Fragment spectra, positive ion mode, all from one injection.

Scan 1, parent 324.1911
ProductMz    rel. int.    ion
324.191      31.7         C16H26N3O4+ (precursor)
295.150      2.0
280.193      1.7
278.184      8.4
244.128      5.0          C10H18N3O4+ loss of C6H8
227.103      6.9          C10H15N2O4+ loss of C6H11N
225.121      3.2
212.105      1.8
208.114      3.7
207.112      32.8         C11H15N2O2+ loss of C5H11NO2
197.128      4.6          C10H17N2O2+ loss of C6H9NO2
192.087      1.7
184.133      3.3
184.099      1.7
181.136      2.0
180.121      10.5
179.118      100.0        C10H15N2O+ loss of C6H11NO3
178.075      11.9
169.133      5.5          C9H17N2O+ loss of C7H9NO3
167.118      2.4
165.066      3.3
152.125      2.5
152.106      1.8
151.124      14.9
151.088      5.7
150.082      4.0
147.074      5.7
146.061      3.3
138.078      3.0
137.071      14.5         C7H9N2O+ loss of C9H17NO3
136.079      2.0
130.051      6.6
123.104      1.7
122.099      1.9
109.076      2.1
100.076      2.2
Annotation?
Ion C16H26N3O4+, likely [M+H]+ of C16H25N3O4; structure open. Class: Carboxylic acids and derivatives. Confidence 0.94. It comes off at 6.9 min.

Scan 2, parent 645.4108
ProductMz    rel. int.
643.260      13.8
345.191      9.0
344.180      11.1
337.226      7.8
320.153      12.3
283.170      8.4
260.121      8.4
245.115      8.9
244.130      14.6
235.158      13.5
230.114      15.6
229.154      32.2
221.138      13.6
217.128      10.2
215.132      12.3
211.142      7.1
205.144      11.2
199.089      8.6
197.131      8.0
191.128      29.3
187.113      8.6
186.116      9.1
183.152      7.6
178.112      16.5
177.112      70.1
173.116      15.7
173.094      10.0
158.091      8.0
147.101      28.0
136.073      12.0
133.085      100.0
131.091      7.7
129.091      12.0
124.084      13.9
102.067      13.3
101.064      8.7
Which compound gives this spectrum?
No confident match or formula. It comes off at 6.9 min.

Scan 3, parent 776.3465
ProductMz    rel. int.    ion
575.257      2.6
574.249      6.8
547.263      1.8
546.256      5.2
413.189      1.8
412.190      19.6
411.186      71.6
393.176      1.5
384.196      4.0
383.192      25.4         C17H27N4O6+
367.167      3.6
366.165      17.5
365.183      4.8
348.156      1.8
341.149      1.7
340.147      11.8
322.140      1.5
300.152      1.8
294.146      4.2          C15H16N7+
261.123      3.3
244.126      1.5
233.126      1.8
230.114      1.6
229.159      1.7
226.129      1.8
225.123      11.4         C11H17N2O3+
204.104      8.6
203.102      100.0        C8H15N2O4+
197.127      7.3          C10H17N2O2+
187.072      3.0
185.094      1.4
159.077      17.1         C6H11N2O3+
137.079      1.6
136.075      15.0         C8H10NO+
133.086      2.1
133.061      1.4
Which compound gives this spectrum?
Ion C35H50N7O13+, likely [M+H]+ of C35H49N7O13; structure open. Confidence 0.94. It comes off at 7.0 min.
Structure candidates for C35H49N7O13 [M+H]+, most likely first: 10% CC(C)CC(NC(=O)C1CCC(=O)N1)C(=O)NC(CC(=O)O)C(=O)NC(C)C(=O)NC(Cc1ccc(O)cc1)C(=O)N1CCCC1C(=O)NC(CO)C(=O)O (in silico) | 90% other

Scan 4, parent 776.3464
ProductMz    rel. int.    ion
575.253      2.4
574.251      9.5
547.260      2.1
546.255      5.8
529.230      1.6
528.244      1.3
413.193      2.7
412.189      16.2
411.186      72.6
384.195      5.8
383.192      28.7
367.169      3.2
366.165      18.4
365.181      5.3          C17H25N4O5+
348.155      1.3
341.155      2.3
340.149      15.1         C15H22N3O6+
322.139      1.7
294.144      3.8
261.122      3.8
233.128      3.2
229.154      1.3
226.127      1.1
225.123      13.7         C11H17N2O3+
205.105      1.2
204.104      10.1
203.102      100.0        C8H15N2O4+
197.127      8.1          C10H17N2O2+
187.070      3.0
185.092      1.6
160.080      1.5
159.076      18.7         C6H11N2O3+
137.079      1.8
136.076      17.2         C8H10NO+
133.086      1.6
133.060      1.1
Best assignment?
Ion C35H50N7O13+, likely [M+H]+ of C35H49N7O13; structure open. Class: Polypeptides. Confidence 0.95. It comes off at 7.0 min.
Structure candidates for C35H49N7O13 [M+H]+, most likely first: 10% CC(C)CC(NC(=O)C1CCC(=O)N1)C(=O)NC(CC(=O)O)C(=O)NC(C)C(=O)NC(Cc1ccc(O)cc1)C(=O)N1CCCC1C(=O)NC(CO)C(=O)O (in silico) | 90% other

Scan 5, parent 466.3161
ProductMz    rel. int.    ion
431.302      15.6         C26H41NO4+•
430.293      45.8         C26H40NO4+ loss of 2 H2O
413.292      16.0         C26H39NO3+•
412.283      88.6         C26H38NO3+ loss of 3 H2O
356.266      18.2
355.264      52.2
338.256      21.7
337.253      100.0
320.245      13.3
319.240      47.1         C24H31+ loss of C2H13NO6
309.262      18.3
243.175      11.6
241.157      15.2
238.137      12.0
229.152      15.3
227.179      21.4         C17H23+
227.147      18.5
225.167      14.0
213.160      13.1
209.131      13.0         C16H17+
199.148      37.1         C15H19+
197.133      13.4         C15H17+
189.129      12.1
185.133      18.2
183.113      18.8
175.110      23.3         C12H15O+
173.132      36.9         C13H17+
170.055      12.2
161.133      42.8
159.116      37.3         C12H15+
158.079      11.4
151.113      13.4
147.117      31.0         C11H15+
135.119      11.6
131.082      11.2
109.100      13.4
Best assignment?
Neutral formula C26H43NO6 ([M+H]+); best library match glycohyocholic acid, SMILES O=C(O)CNC(=O)CCC(C)C1CCC2C3C(O)C(O)C4CC(O)CCC4(C)C3CCC12C. Stereochemistry is not determined. (Steroids and steroid derivatives). It comes off at 7.1 min.

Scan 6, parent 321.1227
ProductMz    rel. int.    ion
321.123      24.5         C19H17N2O3+ (precursor)
303.111      2.4
285.103      10.5
276.118      4.2
275.116      19.3         C18H15N2O+ loss of CH2O2
260.126      1.3
259.124      3.2
258.110      7.7
257.105      46.7
256.098      4.7
248.126      1.4
247.120      7.6
246.112      40.0
245.106      100.0        C17H13N2+ loss of C2H4O3
244.100      3.2
243.094      3.1
243.060      1.1
233.102      7.0
232.098      34.7         C16H12N2+•
219.097      2.5
218.095      14.8
217.089      7.2
204.063      1.2
175.088      1.0
158.060      10.2         C10H8NO+ loss of C9H9NO2
146.061      1.2
144.042      1.1
131.069      1.1
130.065      1.4
118.065      1.4
Annotation?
Ion C19H17N2O3+, likely [M+H]+ of C19H16N2O3; structure open. Class: Indoles and derivatives. Confidence 1.00. It comes off at 7.4 min.
Structure candidates for C19H16N2O3 [M+H]+, most likely first: 15% O=C(O)C(O)Cc1c(-c2c[nH]c3ccccc23)[nH]c2ccccc12 (in silico) | 5% O=C(O)C(O)C(c1c[nH]c2ccccc12)c1c[nH]c2ccccc12 (in silico) | 80% other

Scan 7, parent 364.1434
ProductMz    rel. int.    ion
364.141      1.0          C24H18N3O+ (precursor)
338.154      1.2
337.151      9.5
336.148      42.0         C23H18N3+ loss of CO
334.134      1.3
321.127      1.3
319.121      1.3
249.089      1.5
248.088      12.3
247.086      79.5         C16H11N2O+ loss of C8H7N
243.092      2.7
221.098      1.4
220.094      14.7
219.091      100.0        C15H11N2+ loss of C9H7NO
118.066      1.2
Best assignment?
Ion C24H18N3O+, likely [M+H]+ of C24H17N3O; structure open. Class: Indoles and derivatives. Confidence 0.99. It comes off at 7.4 min.
Structure candidates for C24H17N3O [M+H]+, most likely first: 30% Trisindoline, O=C1Nc2ccccc2C1(c1c[nH]c2ccccc12)c1c[nH]c2ccccc12 | 10% 3,3-bis(1H-indol-2-yl)-1H-indol-2-one, O=C1Nc2ccccc2C1(c1cc2ccccc2[nH]1)c1cc2ccccc2[nH]1 | 3% O=C1Nc2ccccc2C1(c1cc2ccccc2[nH]1)c1c[nH]c2ccccc12 (in silico) | 57% other

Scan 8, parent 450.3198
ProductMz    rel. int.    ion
415.309      17.3
414.298      92.5         C26H40NO3+ loss of 2 H2O
340.268      25.7
339.266      100.0        C24H35O+ loss of C2H9NO4
322.260      21.0
321.257      54.8         C24H33+ loss of C2H11NO5
257.188      19.3         C18H25O+ loss of C8H19NO4
252.159      14.7         C14H22NO3+ loss of C12H22O2
243.171      14.9
239.177      14.1
238.144      17.3         C13H20NO3+
229.158      16.9         C16H21O+
215.179      22.5         C16H23+
213.164      15.3
211.149      27.8
203.145      21.2
201.164      59.5         C15H21+
199.148      19.7         C15H19+
191.142      15.8         C13H19O+
189.164      35.8         C14H21+
189.128      16.6
187.150      18.8
185.130      23.2
177.127      26.0         C12H17O+
175.146      40.6
173.133      21.1         C13H17+
161.132      55.4         C12H17+
159.117      32.8         C12H15+
158.080      24.8         C7H12NO3+
157.099      16.0
149.133      25.0         C11H17+
147.117      27.0         C11H15+
145.101      19.2         C11H13+
135.115      31.6
133.100      22.4         C10H13+
107.085      19.2         C8H11+
What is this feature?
Putatively Glycoursodeoxycholic acid (C26H43NO5, [M+H]+): CC(CCC(=O)NCC(=O)O)C1CCC2C3C(O)CC4CC(O)CCC4(C)C3CCC12C The isomer glycodeoxycholic acid (CC(CCC(=O)NCC(=O)O)C1CCC2C3CCC4CC(O)CCC4(C)C3CC(O)C12C) fits about as well. Belongs to Steroids and steroid derivatives. It comes off at 7.4 min.

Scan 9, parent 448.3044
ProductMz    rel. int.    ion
430.295      7.1          C26H40NO4+ loss of H2O
373.271      7.1          C24H37O3+ loss of C2H5NO2
356.263      25.4
355.262      100.0        C24H35O2+ loss of C2H7NO3
338.255      11.0
337.253      33.9
319.241      7.7          C24H31+ loss of C2H11NO5
271.205      9.7          C19H27O+ loss of C7H15NO4
267.174      4.0
255.174      8.0          C18H23O+ loss of C8H19NO4
243.171      4.5
241.158      4.2          C17H21O+
229.158      13.3         C16H21O+
227.140      9.6
215.178      6.3          C16H23+
215.142      6.7          C15H19O+
213.164      4.8
211.148      4.7          C16H19+
201.165      4.8
201.128      9.3
199.147      3.9
188.070      5.7          C11H10NO2+
187.147      5.7          C14H19+
185.130      4.7
177.125      3.9
176.113      5.1
175.112      15.9         C12H15O+
173.133      6.7
173.096      8.5          C12H13O+
161.094      7.4
159.114      9.7
149.132      6.7          C11H17+
147.116      5.7          C11H15+
145.101      4.4          C11H13+
137.094      4.6
121.064      6.7          C8H9O+
What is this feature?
Ion formula C26H42NO5+; adduct and structure open. Class: Steroids and steroid derivatives. Confidence 1.00. It comes off at 7.7 min.

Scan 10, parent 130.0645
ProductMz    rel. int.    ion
130.064      100.0        C9H8N+ (precursor)
128.050      6.4
104.056      6.5
103.055      18.7         C8H7+ loss of HCN
102.046      11.0         C8H6+•
95.047       2.4
What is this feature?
Ion formula C9H8N+; adduct and structure open. Confidence 0.98. It comes off at 7.7 min.

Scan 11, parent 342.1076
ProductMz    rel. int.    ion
342.112      10.1
242.109      4.5
227.084      11.4
227.066      10.8         C9H11N2O5+ loss of C8H5N
209.067      5.3
208.074      4.8
200.091      13.8
199.086      100.0        C12H11N2O+ loss of C5H5NO4
182.077      4.8
181.074      14.6
173.026      4.0
123.048      5.1
109.063      4.3
95.087       5.0
What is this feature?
Ion C17H16N3O5+, likely [M+H]+ of C17H15N3O5; structure open. Confidence 0.95. It comes off at 8.4 min.
Structure candidates for C17H15N3O5 [M+H]+, most likely first: 22% Cc1nc(C(=O)NC(CC(=O)O)C(=O)O)cc2c1[nH]c1ccccc12 (in silico) | 78% other

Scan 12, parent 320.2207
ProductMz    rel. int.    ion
304.128      2.8
251.088      3.3
193.094      5.7
172.059      2.8
167.090      4.3
166.087      11.8         C9H12NO2+ (*NC(Cc1ccccc1)C(=O)O)
152.988      3.5
135.028      3.5
131.052      3.0
122.091      2.9
121.082      13.7
120.081      100.0        C8H10N+ phenylalanine immonium
103.054      10.0         C8H7+
Best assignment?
Phe-C10:0, C19H29NO3, [M+H]+, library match (level 2). SMILES CCCCCCCCCC(=O)NC(Cc1ccccc1)C(=O)O. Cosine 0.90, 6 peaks. It comes off at 9.4 min.

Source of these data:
Organism or sample type: Cutibacterium acnes
Mass spectrometer: maXis
Strain: KPA171202
Method: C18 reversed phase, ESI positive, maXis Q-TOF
Treatment: monoculture
Material: culture supernatant XAD16 extract
Setting: anaerobic culture
Medium: BHI liquid medium
Data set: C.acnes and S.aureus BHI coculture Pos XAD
